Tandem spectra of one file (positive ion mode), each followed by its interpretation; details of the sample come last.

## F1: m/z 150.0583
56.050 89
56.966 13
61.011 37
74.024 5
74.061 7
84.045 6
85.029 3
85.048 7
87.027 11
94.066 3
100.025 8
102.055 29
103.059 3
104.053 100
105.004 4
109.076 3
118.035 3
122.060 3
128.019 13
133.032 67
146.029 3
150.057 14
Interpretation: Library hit: Methionine; C5H11NO2S; [M+H]+; CSCCC(N)C(=O)O. A positional isomer or stereoisomer could give the same spectrum. tR 0.3 min.

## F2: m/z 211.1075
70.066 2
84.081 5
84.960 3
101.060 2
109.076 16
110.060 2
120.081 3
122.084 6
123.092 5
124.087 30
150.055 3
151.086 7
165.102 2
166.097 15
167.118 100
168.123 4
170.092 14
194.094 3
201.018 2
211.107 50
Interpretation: The ion is C10H15N2O3+. tR 0.4 min.

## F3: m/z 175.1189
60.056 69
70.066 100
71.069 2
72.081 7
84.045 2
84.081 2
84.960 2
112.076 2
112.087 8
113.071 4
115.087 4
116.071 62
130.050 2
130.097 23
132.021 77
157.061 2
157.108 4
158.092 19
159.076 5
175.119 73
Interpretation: The ion is C6H15N4O2+. May be an in-source fragment. tR 0.3 min.

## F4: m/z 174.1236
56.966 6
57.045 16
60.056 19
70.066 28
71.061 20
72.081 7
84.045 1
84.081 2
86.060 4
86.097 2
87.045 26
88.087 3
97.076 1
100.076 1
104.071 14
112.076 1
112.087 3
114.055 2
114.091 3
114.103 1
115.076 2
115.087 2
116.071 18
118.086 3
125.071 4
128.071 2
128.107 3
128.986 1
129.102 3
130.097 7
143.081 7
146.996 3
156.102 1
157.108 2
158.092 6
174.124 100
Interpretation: Likely formula C7H15N3O2 ([M+H]+, ion C7H16N3O2+). tR 0.4 min.
Candidates for C7H15N3O2 [M+H]+, with the chance of each: 21% CN=C(NC)NCCCC(=O)O (in silico) | 79% not listed

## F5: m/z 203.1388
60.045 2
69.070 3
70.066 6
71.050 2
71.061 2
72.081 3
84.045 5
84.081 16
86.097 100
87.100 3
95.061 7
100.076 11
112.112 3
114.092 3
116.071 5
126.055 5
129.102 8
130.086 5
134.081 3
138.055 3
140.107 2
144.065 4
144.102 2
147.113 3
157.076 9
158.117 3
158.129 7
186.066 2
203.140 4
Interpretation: The ion is C9H19N2O3+. Class: Carboxylic acids and derivatives. tR 0.4 min.

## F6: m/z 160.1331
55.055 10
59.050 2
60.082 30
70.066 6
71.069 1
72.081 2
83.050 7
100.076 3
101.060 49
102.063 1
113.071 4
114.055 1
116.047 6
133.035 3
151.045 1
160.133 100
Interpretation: The ion is C8H18NO2+. tR 0.3 min.

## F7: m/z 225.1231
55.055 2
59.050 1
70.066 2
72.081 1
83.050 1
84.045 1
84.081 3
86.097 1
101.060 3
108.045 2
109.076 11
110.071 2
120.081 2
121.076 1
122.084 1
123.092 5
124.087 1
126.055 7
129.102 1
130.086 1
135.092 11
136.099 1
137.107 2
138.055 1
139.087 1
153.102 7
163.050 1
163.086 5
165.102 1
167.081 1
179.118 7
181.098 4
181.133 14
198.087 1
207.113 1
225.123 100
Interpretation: The ion is C11H17N2O3+. tR 0.4 min.

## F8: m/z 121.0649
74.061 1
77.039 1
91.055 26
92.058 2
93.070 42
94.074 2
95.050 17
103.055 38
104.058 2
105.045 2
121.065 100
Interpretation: The ion is C8H9O+. tR 0.4 min.

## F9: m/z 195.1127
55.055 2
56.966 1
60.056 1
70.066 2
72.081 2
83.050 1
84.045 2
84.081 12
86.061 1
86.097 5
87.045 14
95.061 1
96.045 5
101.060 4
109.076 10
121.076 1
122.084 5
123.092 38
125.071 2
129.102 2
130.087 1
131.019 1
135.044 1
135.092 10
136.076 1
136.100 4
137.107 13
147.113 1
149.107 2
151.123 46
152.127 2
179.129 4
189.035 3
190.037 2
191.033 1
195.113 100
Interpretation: The ion is C10H15N2O2+. tR 0.4 min.

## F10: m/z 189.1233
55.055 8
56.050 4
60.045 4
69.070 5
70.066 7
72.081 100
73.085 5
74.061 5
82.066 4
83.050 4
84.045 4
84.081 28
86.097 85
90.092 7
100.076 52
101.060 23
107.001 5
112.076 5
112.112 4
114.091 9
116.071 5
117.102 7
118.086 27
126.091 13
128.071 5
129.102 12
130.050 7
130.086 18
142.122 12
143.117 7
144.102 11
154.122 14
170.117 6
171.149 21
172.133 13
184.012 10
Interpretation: The ion is C8H17N2O3+. May be an in-source fragment. tR 0.4 min.

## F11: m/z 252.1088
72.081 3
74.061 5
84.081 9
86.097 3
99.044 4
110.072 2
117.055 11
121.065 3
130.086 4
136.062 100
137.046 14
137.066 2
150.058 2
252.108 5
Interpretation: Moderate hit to Deoxyadenosine, Nc1ncnc2c1ncn2C1CC(O)C(CO)O1; C10H13N5O3 as [M+H]+. The formula is firmer than the structure. The spectrum does not separate it from 5'-deoxyadenosine (CC1OC(n2cnc3c(N)ncnc32)C(O)C1O). tR 0.4 min.

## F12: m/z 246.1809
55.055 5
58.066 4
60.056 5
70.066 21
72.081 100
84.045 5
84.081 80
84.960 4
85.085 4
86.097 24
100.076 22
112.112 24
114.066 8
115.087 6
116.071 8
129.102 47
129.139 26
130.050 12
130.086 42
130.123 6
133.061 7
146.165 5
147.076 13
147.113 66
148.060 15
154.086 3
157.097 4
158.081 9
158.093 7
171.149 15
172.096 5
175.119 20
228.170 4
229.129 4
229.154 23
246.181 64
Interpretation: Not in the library, but it fragments like Lysyl-Isoleucine (CCC(C)C(NC(=O)C(N)CCCCN)C(=O)O) offset by -14.0157 = -CH2. Likely C11H23N3O3, observed as [M+H]+. The link is tentative. tR 0.3 min.

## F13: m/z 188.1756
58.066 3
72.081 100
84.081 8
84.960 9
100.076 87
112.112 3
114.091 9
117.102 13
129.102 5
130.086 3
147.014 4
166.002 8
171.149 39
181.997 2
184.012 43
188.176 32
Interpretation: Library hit: N1-Acetylspermidine; C9H21N3O; [M+H]+; C(CCN)CNCCCNC(C)=O. tR 0.3 min.

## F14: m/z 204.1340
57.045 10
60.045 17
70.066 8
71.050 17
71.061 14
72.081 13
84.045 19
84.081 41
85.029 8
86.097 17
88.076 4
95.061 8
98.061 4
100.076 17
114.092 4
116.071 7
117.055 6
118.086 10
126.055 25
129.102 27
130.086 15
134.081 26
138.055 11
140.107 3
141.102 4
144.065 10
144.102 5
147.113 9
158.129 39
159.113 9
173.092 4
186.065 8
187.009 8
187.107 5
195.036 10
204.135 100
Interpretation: Ion formula probably C8H18N3O3+. tR 0.4 min.

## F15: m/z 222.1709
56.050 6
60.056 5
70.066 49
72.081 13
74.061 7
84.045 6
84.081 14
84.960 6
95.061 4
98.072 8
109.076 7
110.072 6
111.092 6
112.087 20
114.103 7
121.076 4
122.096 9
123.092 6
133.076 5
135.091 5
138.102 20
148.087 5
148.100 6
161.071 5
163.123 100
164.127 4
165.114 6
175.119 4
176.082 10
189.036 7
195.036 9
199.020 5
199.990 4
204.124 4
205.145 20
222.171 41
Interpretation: The ion is C11H20N5+. tR 0.3 min.

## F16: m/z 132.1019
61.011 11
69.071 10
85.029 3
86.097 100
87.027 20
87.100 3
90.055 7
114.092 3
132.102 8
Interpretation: Likely formula C6H13NO2 ([M+H]+, ion C6H14NO2+). tR 0.3 min.
Candidates for C6H13NO2 [M+H]+, with the chance of each: 14% Leucine, CC(C)CC(N)C(=O)O | 13% Isoleucine, CCC(C)C(N)C(=O)O | 3% Norleucine, CCCCC(N)C(=O)O | 70% not listed

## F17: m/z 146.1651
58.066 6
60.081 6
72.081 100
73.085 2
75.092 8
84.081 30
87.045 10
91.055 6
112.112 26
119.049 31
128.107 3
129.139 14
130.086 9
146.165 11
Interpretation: Best structure, with high confidence: spermidine, NCCCCNCCCN (C7H19N3, [M+H]+). tR 0.4 min.
Candidates for C7H19N3 [M+H]+, with the chance of each: 91% spermidine, NCCCCNCCCN | 9% not listed

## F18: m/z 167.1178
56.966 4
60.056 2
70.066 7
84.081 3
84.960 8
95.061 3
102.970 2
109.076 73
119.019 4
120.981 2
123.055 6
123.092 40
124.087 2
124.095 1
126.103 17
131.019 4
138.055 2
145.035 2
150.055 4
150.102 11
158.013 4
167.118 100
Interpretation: The ion is C9H15N2O+. tR 0.3 min.

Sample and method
Sample origin: Rattus norvegicus
Instrument: Q Exactive
Preparation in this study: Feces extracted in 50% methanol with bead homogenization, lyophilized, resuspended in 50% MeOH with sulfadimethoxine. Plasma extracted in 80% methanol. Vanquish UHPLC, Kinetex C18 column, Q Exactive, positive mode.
Latitude and longitude as deposited: 42.06 N, 87.67 W
Time: time point 4
Material: feces
Extract: methanol-water methanol-water (1:1)
Treatment: control diet
Sleep: sleep deprivation
Method: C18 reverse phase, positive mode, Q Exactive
Strain: Sprague Dawley
Title: ONR Primary - Stool and Plasma
Tags: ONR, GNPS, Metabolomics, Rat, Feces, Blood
